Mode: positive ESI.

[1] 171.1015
171.101  8 = C9H15O3+ precursor
153.091  51 = C9H13O2+ loss of H2O
135.080  16 = C9H11O+ loss of 2 H2O
127.075  31 = C7H11O2+ loss of C2H4O
125.096  54 = C8H13O+ loss of CH2O2
117.070  7 = C9H9+ loss of 3 H2O
111.080  39 = C7H11O+ loss of C2H4O2
111.044  100 = C6H7O2+ loss of C3H8O
109.101  12 = C8H13+ loss of CH2O3
109.065  51 = C7H9O+ loss of C2H6O2
107.086  41 = C8H11+ loss of CH2O2 + H2O
93.070  17 = C7H9+ loss of C2H6O3
89.071  14
86.097  16
85.028  11 = C4H5O2+ loss of C5H10O
81.070  37 = C6H9+ loss of C3H6O3
79.054  21 = C6H7+ loss of C3H8O3
72.045  13
Result: Formula only (level 4): ion C9H15O3+; adduct uncertain. tR 8.1 min.

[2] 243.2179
243.218  100 = C12H27N4O+ precursor
226.192  12 = C12H24N3O+ loss of NH3
214.989  4
212.176  15 = C11H22N3O+ loss of CH5N
187.180  15 = C10H23N2O+ loss of C2H4N2
170.154  83 = C10H20NO+ loss of C2H7N3
169.170  25 = C10H21N2+ loss of C2H6N2O
129.102  12 = C6H13N2O+
128.118  5 = C6H14N3+
128.107  4 = C7H14NO+
115.087  3
114.103  9 = C5H12N3+
112.112  4 = C7H14N+
99.080  11 = C6H11O+
84.081  4 = C5H10N+
72.081  23 = C4H10N+
71.086  4 = C5H11+
Result: Ion C12H27N4O+, likely [M+H]+ of C12H26N4O; structure open. tR 8.1 min.

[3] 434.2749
434.276  36 = C21H40NO8+ precursor
288.144  10 = C13H22NO6+
144.102  18 = C7H14NO2+
84.081  100 = C5H10N+
70.065  4 = C4H8N+
Result: The ion is best explained as C21H40NO8+. tR 8.1 min.

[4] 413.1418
281.099  54 = C10H13N6O4+ from *n1cnc2c(NC(=O)NC(C(=O)O)C(C)O)ncnc21
162.041  76 = C6H4N5O+
136.062  100 = C5H6N5+ protonated adenine
120.065  13 = C4H10NO3+ from *NC(C(=O)O)C(C)O
Result: [M+H]+ of N6-Threonylcarbamoyladenosine (C15H20N6O8); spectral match. CC(O)C(NC(=O)Nc1ncnc2c1ncn2C1OC(CO)C(O)C1O)C(=O)O. tR 8.1 min.

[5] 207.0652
207.065  53 = C11H11O4+ precursor
192.042  35 = C10H8O4+•
179.070  8 = C10H11O3+ loss of CO
175.039  94 = C10H7O3+ loss of CH4O
164.047  7
157.040  6
149.023  8 = C8H5O3+ loss of C3H6O
147.080  3
147.044  84 = C9H7O2+ coumaroyl acylium
132.021  5
119.049  100 = C8H7O+ loss of C3H4O3
118.041  6
91.054  73 = C7H7+ benzyl/tropylium
Result: Neutral formula C11H12O5 ([M+H-H2O]+); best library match Sinapic acid, SMILES c1(OC)cc(C=CC(=O)O)cc(OC)c1O. A positional isomer or stereoisomer could give the same spectrum. tR 8.1 min.

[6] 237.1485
237.148  100 = C14H21O3+ precursor
219.138  30 = C14H19O2+ loss of H2O
201.127  27 = C14H17O+ loss of 2 H2O
173.133  57 = C13H17+ loss of CH2O2 + H2O
163.075  38 = C10H11O2+ loss of C4H10O
145.101  14 = C11H13+ loss of C3H8O3
135.080  31 = C9H11O+
131.086  37 = C10H11+
121.065  44 = C8H9O+
117.070  21 = C9H9+
107.086  19 = C8H11+
105.070  16 = C8H9+
95.086  14 = C7H11+
93.070  35 = C7H9+
91.054  23 = C7H7+
85.065  19
81.070  18 = C6H9+
79.054  26 = C6H7+
Result: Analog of 8-[3-oxo-2-[(E)-pent-2-enyl]cyclopenten-1-yl]octanoic acid (CCC=CCC1=C(CCCCCCCC(=O)O)CCC1=O); mass difference -56.0626, -C4H8. Formula C14H20O3, [M+H]+. The scaffold is a hypothesis. tR 8.1 min.

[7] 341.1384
341.137  20 = C20H21O5+ precursor
323.128  43 = C20H19O4+ loss of H2O
291.101  68 = C19H15O3+ loss of CH6O2
283.096  12 = C17H15O4+ loss of C3H6O
279.101  14 = C18H15O3+ loss of C2H6O2
276.078  12 = C18H12O3+•
271.096  44 = C16H15O4+ loss of C4H6O
270.088  28 = C16H14O4+•
263.106  26 = C18H15O2+ loss of C2H6O3
248.083  18 = C17H12O2+•
239.070  16 = C15H11O3+
231.080  16 = C17H11O+
217.086  17 = C13H13O3+
211.076  19 = C14H11O2+
189.091  15 = C12H13O2+
187.075  34 = C12H11O2+
175.075  22 = C11H11O2+
137.060  100 = C8H9O2+
Result: The ion is C20H21O5+. tR 8.1 min.

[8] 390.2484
390.249  39 = C19H36NO7+ precursor
288.144  6 = C13H22NO6+
144.102  26
85.029  4 = C4H5O2+
84.081  100
Result: Precursor ion composition C19H36NO7+; no structure assigned. tR 8.1 min.

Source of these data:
Sample origin: Solanum lycopersicum
Instrument: Q Exactive
Preparation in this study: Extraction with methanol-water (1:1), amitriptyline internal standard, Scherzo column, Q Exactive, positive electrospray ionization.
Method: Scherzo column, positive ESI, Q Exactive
Extract: methanol-water (1:1)
Material: Seedling
Time: 48h
Data set: Tomato Endophyte Positive Mode
Tags: Tomato, Endophyte
MassIVE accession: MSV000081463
